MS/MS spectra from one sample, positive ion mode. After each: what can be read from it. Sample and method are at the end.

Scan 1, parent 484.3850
{"ms2": [[89.060,100.00,"C4H9O2+"],[133.086,53.08,"C6H13O3+"],[104.107,35.11],[71.086,24.13,"C5H11+"],[85.101,23.99,"C6H13+"],[57.070,19.81,"C4H9+"],[177.112,15.37,"C8H17O4+"],[467.360,9.09,"C24H51O8+ (NH3 lost)"],[105.111,8.44],[229.217,8.31,"C14H29O2+"],[327.202,7.67,"C14H31O8+"],[73.065,7.09,"C4H9O+"],[184.074,6.55],[117.091,4.60,"C6H13O2+"],[86.097,4.39],[87.044,4.04,"C4H7O2+"],[423.223,3.60],[141.164,3.52]]}
Assignment: Ion formula C24H54NO8+; adduct and structure open. Retention 6.4 min.

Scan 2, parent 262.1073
{"ms2": [[182.097,100.00,"C13H12N+ (CH4O4 lost)"],[226.087,29.30,"C14H12NO2+ (2 H2O lost)"],[244.097,25.39,"C14H14NO3+ (H2O lost)"],[158.060,23.52,"C10H8NO+"],[130.065,18.40,"C9H8N+"],[90.977,16.03],[113.060,11.72,"C6H9O2+"],[208.077,10.51,"C14H10NO+ (3 H2O lost)"],[175.028,9.97],[167.073,4.61],[184.076,4.11,"C12H10NO+ (C2H6O3 lost)"],[193.039,3.49],[83.049,2.86],[198.092,2.73],[183.100,2.60],[160.040,2.55],[127.076,2.34],[127.039,2.11]]}
Assignment: Likely formula C14H15NO4 ([M+H]+, ion C14H16NO4+). Retention 3.2 min.

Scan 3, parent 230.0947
{"ms2": [[127.033,100.00,"C5H7N2S+"],[186.106,45.92,"C8H16N3S+ (CO2 lost)"],[60.081,30.52,"C3H10N+"],[230.096,18.15,"C9H16N3O2S+ precursor"],[84.960,17.60],[124.076,17.26,"C7H10NO+"],[170.081,16.09],[184.134,8.33],[179.022,7.47],[207.018,7.43],[153.055,7.26],[100.991,5.62],[109.101,5.27,"C8H13+"],[210.923,4.55],[107.086,4.39,"C8H11+"],[97.912,3.85]]}
Assignment: Ion formula C9H16N3O2S+; adduct and structure open. Likely class: Carboxylic acids and derivatives. Retention 3.0 min.

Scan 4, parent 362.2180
{"ms2": [[113.060,100.00,"C6H9O2+"],[171.102,42.82,"C9H15O3+"],[99.081,39.50,"C6H11O+"],[127.076,33.62,"C7H11O2+"],[114.063,4.28],[90.977,2.04],[172.105,1.70],[158.964,1.59],[239.041,1.28],[302.319,1.11]]}
Assignment: Likely formula C17H28O7 ([M+NH4]+, ion C17H32NO7+). Retention 4.7 min.

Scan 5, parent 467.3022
{"ms2": [[287.237,100.00,"C20H31O+"],[203.180,56.93,"C15H23+"],[269.227,56.74,"C20H29+"],[169.061,40.87],[95.086,40.45,"C7H11+"],[119.086,38.82,"C9H11+"],[133.101,37.89,"C10H13+"],[81.070,34.47,"C6H9+"],[189.164,33.03,"C14H21+"],[121.101,31.93,"C9H13+"],[99.044,27.93,"C5H7O2+"],[96.045,27.61],[185.133,26.46,"C14H17+"],[93.070,24.83,"C7H9+"],[147.118,24.40,"C11H15+"],[175.149,24.04,"C13H19+"],[67.055,23.21,"C5H7+"],[131.086,23.02,"C10H11+"]]}
Assignment: Ion formula C26H43O7+; adduct and structure open. Retention 6.9 min.

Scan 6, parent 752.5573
{"ms2": [[184.073,100.00,"C5H15NO4P+"],[361.275,49.24,"C23H37O3+"],[392.294,22.83],[67.054,21.15,"C5H7+"],[81.070,19.14,"C6H9+"],[93.070,17.93,"C7H9+"],[95.086,16.74,"C7H11+"],[119.086,16.24,"C9H11+"],[79.054,15.41,"C6H7+"],[91.055,14.15,"C7H7+"],[69.070,14.14,"C5H9+"],[294.316,13.28,"C20H40N+"],[121.101,13.05,"C9H13+"],[105.070,12.62,"C8H9+"],[133.101,11.85,"C10H13+"],[109.101,6.64,"C8H13+"],[86.096,6.40,"C5H12N+"],[135.117,5.98,"C10H15+"]]}
Assignment: Ion formula C43H79NO7P+; adduct and structure open. Likely class: Glycerophospholipids. Retention 8.2 min.

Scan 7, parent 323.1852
{"ms2": [[263.164,100.00,"C16H23O3+ (C2H4O2 lost)"],[291.159,35.72,"C17H23O4+ (CH4O lost)"],[119.050,10.36,"C8H7O+"],[245.154,7.51,"C16H21O2+ (C2H6O3 lost)"],[264.167,6.40],[323.185,5.96,"C18H27O5+ precursor"],[105.070,5.43,"C8H9+"],[207.102,2.65],[250.939,2.02],[57.070,1.94],[232.928,1.76],[189.092,1.72],[291.191,1.51],[242.730,1.47],[292.162,1.45],[187.113,1.26]]}
Assignment: Likely formula C18H26O5 ([M+H]+, ion C18H27O5+). Retention 5.8 min.

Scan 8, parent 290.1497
{"ms2": [[290.150,100.00,"C15H20N3O3+ precursor"],[148.112,78.17,"C10H14N+"],[131.086,13.15,"C10H11+"],[262.155,9.03,"C14H20N3O2+ (CO lost)"],[149.116,4.10],[87.055,3.79,"C3H7N2O+"],[176.107,3.61,"C11H14NO+"],[115.050,3.44,"C4H7N2O2+"],[132.077,3.03],[198.088,2.78],[261.112,2.71],[72.081,2.22],[188.071,1.58],[90.055,1.28],[84.960,1.17],[159.081,1.07]]}
Assignment: Level 4: C15H20N3O3+. Retention 2.9 min.

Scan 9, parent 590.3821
{"ms2": [[184.074,100.00,"C5H15NO4P+"],[104.107,84.33,"C5H14NO+"],[86.097,15.80,"C5H12N+"],[590.384,11.43,"C30H57NO8P+ precursor"],[125.000,7.10,"C2H6O4P+"],[60.081,4.14],[572.369,2.04],[185.077,1.85],[228.205,1.34],[573.379,1.34],[221.934,1.31],[306.883,1.22],[107.868,1.18],[555.099,1.18],[382.982,1.18],[225.265,1.12]]}
Assignment: Level 3: related to LPC 18:2, with +C4H6O (+70.0419 Da). Likely C30H56NO8P, observed as [M+H]+. The link is tentative. Retention 6.7 min.

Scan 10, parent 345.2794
{"ms2": [[345.279,100.00,"C23H37O2+ precursor"],[95.086,31.52,"C7H11+"],[119.086,28.69,"C9H11+"],[161.133,27.93,"C12H17+"],[109.101,26.29,"C8H13+"],[135.117,26.20,"C10H15+"],[81.070,25.73,"C6H9+"],[175.148,24.57,"C13H19+"],[133.101,23.05,"C10H13+"],[147.117,22.88,"C11H15+"],[189.164,19.90,"C14H21+"],[121.101,19.08,"C9H13+"],[93.070,18.16,"C7H9+"],[107.086,17.69,"C8H11+"],[69.070,11.63,"C5H9+"],[313.254,10.37,"C22H33O+ (CH4O lost)"],[105.070,9.82,"C8H9+"],[203.179,9.75,"C15H23+"]]}
Assignment: Ion formula C23H37O2+; adduct and structure open. Retention 8.8 min.

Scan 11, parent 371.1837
{"ms2": [[371.184,100.00,"C20H28NaO5+ precursor"],[353.173,36.35,"C20H26NaO4+ (H2O lost)"],[313.141,17.93,"C17H22NaO4+ (C3H6O lost)"],[354.179,6.04],[265.322,1.69],[107.086,1.59,"C8H11+"]]}
Assignment: Ion formula C20H28NaO5+; adduct and structure open. Retention 5.0 min.

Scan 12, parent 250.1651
{"ms2": [[59.050,100.00,"C3H7O+"],[191.107,51.46],[193.086,41.63],[113.060,40.99,"C6H9O2+"],[122.097,28.44],[226.955,25.05],[203.939,16.21],[149.097,16.05,"C10H13O+"],[191.070,10.88],[232.928,10.84],[117.091,10.24,"C6H13O2+"],[205.123,8.61],[226.922,6.84],[208.944,6.27],[57.034,4.96,"C3H5O+"],[111.044,4.95,"C6H7O2+"],[135.081,4.92,"C9H11O+"],[233.118,4.91]]}
Assignment: Ion formula C11H24NO5+; adduct and structure open. Retention 2.9 min.

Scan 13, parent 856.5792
{"ms2": [[184.074,100.00],[146.982,96.97,"C2H5NaO4P+"],[86.097,70.61,"C5H12N+"],[673.520,22.29],[81.070,8.58,"C6H9+"],[91.054,7.87,"C7H7+"],[95.086,7.65,"C7H11+"],[797.509,7.51,"C45H75NaO8P+ (C3H9N lost)"],[57.070,6.56,"C4H9+"],[93.070,6.29,"C7H9+"],[67.055,3.75],[79.055,3.70],[71.073,3.67],[109.101,3.64],[125.000,3.19],[674.526,3.10],[185.077,2.82],[85.101,2.75]]}
Assignment: Ion formula C48H84NNaO8P+; adduct and structure open. Retention 8.6 min.

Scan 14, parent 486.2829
{"ms2": [[486.283,100.00,"C26H41NNaO6+ precursor"],[140.068,16.93,"C5H11NNaO2+"],[411.253,4.02,"C26H35O4+ (H6NNaO2 lost)"],[468.276,1.83],[90.977,1.75],[98.022,1.01,"C2H5NNaO2+"],[213.961,0.94],[332.849,0.92],[297.140,0.90]]}
Assignment: Likely formula C26H41NO6 ([M+Na]+, ion C26H41NNaO6+). Retention 4.2 min.

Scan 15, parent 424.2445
{"ms2": [[132.077,100.00,"C4H10N3O2+"],[424.245,33.25,"C21H34N3O6+ precursor"],[406.234,17.44,"C21H32N3O5+ (H2O lost)"],[90.055,16.48,"C3H8NO2+"],[158.056,9.44,"C5H8N3O3+"],[247.169,6.42,"C16H23O2+"],[219.102,5.95,"C13H15O3+"],[275.164,4.56,"C17H23O3+"],[114.067,2.90],[191.107,2.45],[350.170,2.34],[90.977,2.08],[133.080,1.73],[220.935,1.66],[177.091,1.60]]}
Assignment: Ion formula probably C21H34N3O6+. Retention 4.0 min.

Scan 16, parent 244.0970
{"ms2": [[182.097,100.00,"C13H12N+ (CH2O3 lost)"],[244.094,16.60],[208.076,15.22,"C14H10NO+ (2 H2O lost)"],[167.073,13.79,"C12H9N+•"],[226.087,13.42,"C14H12NO2+ (H2O lost)"],[172.087,3.56],[183.100,3.21],[216.077,3.13],[209.117,3.13],[137.060,2.83],[153.091,2.70],[198.185,2.69],[198.093,1.93],[133.065,1.87],[167.107,1.84],[227.090,1.62],[123.117,1.50],[123.013,1.48]]}
Assignment: Ion formula C14H14NO3+; adduct and structure open. Retention 3.3 min.

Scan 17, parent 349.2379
{"ms2": [[349.238,100.00,"C21H33O4+ precursor"],[121.065,36.28,"C8H9O+"],[295.206,34.91,"C21H27O+ (3 H2O lost)"],[313.216,26.73,"C21H29O2+ (2 H2O lost)"],[97.065,23.06,"C6H9O+"],[269.190,22.44,"C19H25O+ (C2H8O3 lost)"],[123.081,20.59,"C8H11O+"],[145.101,19.51,"C11H13+"],[109.065,9.92,"C7H9O+"],[135.117,9.17,"C10H15+"],[171.117,8.84,"C13H15+"],[153.127,8.65,"C10H17O+"],[119.086,7.78,"C9H11+"],[81.070,7.57,"C6H9+"],[95.086,7.14,"C7H11+"],[162.023,6.93],[147.118,6.81,"C11H15+"],[157.102,6.37,"C12H13+"]]}
Assignment: Likely formula C21H32O4 ([M+H]+, ion C21H33O4+). Retention 3.9 min.
Chance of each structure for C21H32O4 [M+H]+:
52% 20beta-dihydrocorticosterone, CC12CCC(=O)C=C1CCC1C2C(O)CC2(C)C(C(O)CO)CCC12
5% CC12CCC3C(CCC4=CC(=O)CC(O)C43C)C1CCC2C(O)CO
43% not listed

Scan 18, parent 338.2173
{"ms2": [[171.102,100.00,"C9H15O3+"],[113.060,54.54,"C6H9O2+"],[99.081,47.97,"C6H11O+"],[127.076,39.65,"C7H11O2+"],[89.060,5.12,"C4H9O2+"],[195.123,3.25],[172.106,2.95],[199.985,2.35],[109.021,2.30],[50.079,1.85]]}
Assignment: Likely formula C15H28O7 ([M+NH4]+, ion C15H32NO7+). Retention 3.1 min.
Chance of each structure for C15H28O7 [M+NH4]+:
14% CC(=O)CCCCC(=O)OCCOCCOCCOCCO (in silico)
10% CC(=O)CCC(C)C(=O)OCCOCCOCCOCCO (in silico)
76% not listed

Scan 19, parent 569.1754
{"ms2": [[291.091,100.00],[398.129,78.17,"C19H20N5O3S+"],[279.091,29.66,"C12H15N4O2S+"],[204.043,11.16],[334.164,9.41],[124.087,7.87,"C6H10N3+"],[124.039,7.00,"C6H6NO2+"],[207.950,6.51],[364.989,6.29],[307.822,6.12],[126.086,5.87],[408.387,5.80]]}
Assignment: Likely formula C25H28N8O4S2 ([M+H]+, ion C25H29N8O4S2+). Retention 3.8 min.
Chance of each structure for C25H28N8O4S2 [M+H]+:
19% Cc1cc(C)nc(NS(=O)(=O)c2ccc(NCNc3ccc(S(=O)(=O)Nc4nc(C)cc(C)n4)cc3)cc2)n1 (in silico)
3% Cc1cc(NS(=O)(=O)c2ccc(NCNc3ccc(S(=O)(=O)Nc4cc(C)nc(C)n4)cc3)cc2)nc(C)n1 (in silico)
78% not listed

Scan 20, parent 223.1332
{"ms2": [[223.133,100.00,"C13H19O3+ precursor"],[163.112,81.25,"C11H15O+ (C2H4O2 lost)"],[205.123,57.76,"C13H17O2+ (H2O lost)"],[155.975,54.05],[93.070,43.70,"C7H9+"],[199.997,40.97],[176.981,38.38],[159.969,38.18],[113.964,37.87],[167.071,37.77,"C9H11O3+ (C4H8 lost)"],[145.101,34.67,"C11H13+ (C2H6O3 lost)"],[177.957,33.84],[200.972,32.25],[121.065,27.39,"C8H9O+"],[131.974,23.34],[107.086,22.53,"C8H11+"],[141.958,21.39],[177.128,21.20,"C12H17O+ (CH2O2 lost)"]]}
Assignment: Ion formula C13H19O3+; adduct and structure open. Retention 4.1 min.
Chance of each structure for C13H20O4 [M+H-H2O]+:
15% Mycenolide A, CC(=O)C(C)(O)CCCCCC1C=CC(=O)O1
85% not listed

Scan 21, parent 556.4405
{"ms2": [[104.107,100.00],[89.060,81.45,"C4H9O2+"],[133.086,56.30,"C6H13O3+"],[60.081,26.15],[177.113,20.90,"C8H17O4+"],[188.092,13.64,"C8H14NO4+"],[371.229,12.41,"C16H35O9+"],[170.081,8.72,"C8H12NO3+"],[152.071,7.42,"C8H10NO2+"],[236.170,7.28],[448.285,6.71],[73.929,6.56],[339.977,6.35],[64.033,5.08],[62.024,4.41]]}
Assignment: Ion formula C28H62NO9+; adduct and structure open. Likely class: Organooxygen compounds. Retention 7.0 min.

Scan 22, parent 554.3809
{"ms2": [[214.084,100.00,"C6H17NO5P+"],[134.118,88.72,"C6H16NO2+"],[116.107,15.87,"C6H14NO+"],[554.383,14.70,"C27H57NO8P+ precursor"],[90.091,9.26,"C4H12NO+"],[72.081,8.92,"C4H10N+"],[104.107,5.16,"C5H14NO+"],[125.000,4.84,"C2H6O4P+"],[536.377,2.96],[136.050,2.52],[301.736,2.24],[122.056,2.06],[104.038,1.94],[62.052,1.80]]}
Assignment: Ion formula C27H57NO8P+; adduct and structure open. Retention 6.9 min.

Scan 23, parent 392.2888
{"ms2": [[374.278,100.00,"C20H37N3NaO2+ (H2O lost)"],[149.024,85.84,"C8H5O3+"],[136.048,54.05,"C4H7N3NaO+"],[392.289,48.68,"C20H39N3NaO3+ precursor"],[155.011,23.22],[137.032,12.99,"C4H6N2NaO2+"],[112.037,12.18,"C3H7NNaO2+"],[375.281,11.14],[57.070,10.96,"C4H9+"],[71.086,10.09,"C5H11+"],[150.027,9.80],[348.301,9.23],[98.984,7.82],[90.977,7.50],[167.034,7.46],[184.074,3.93],[109.101,3.40],[237.221,2.78]]}
Assignment: Likely formula C20H39N3O3 ([M+Na]+, ion C20H39N3NaO3+). Retention 6.5 min.

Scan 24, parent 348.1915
{"ms2": [[316.166,100.00,"C17H22N3O3+ (CH4O lost)"],[284.138,54.88],[105.070,22.77,"C8H9+"],[170.097,13.50,"C12H12N+"],[238.134,10.46,"C15H16N3+"],[119.050,9.70,"C8H7O+"],[274.907,8.73],[143.085,7.91,"C11H11+"],[84.907,5.69],[103.967,5.21],[79.987,4.71]]}
Assignment: Likely formula C18H25N3O4 ([M+H]+, ion C18H26N3O4+). Retention 3.5 min.
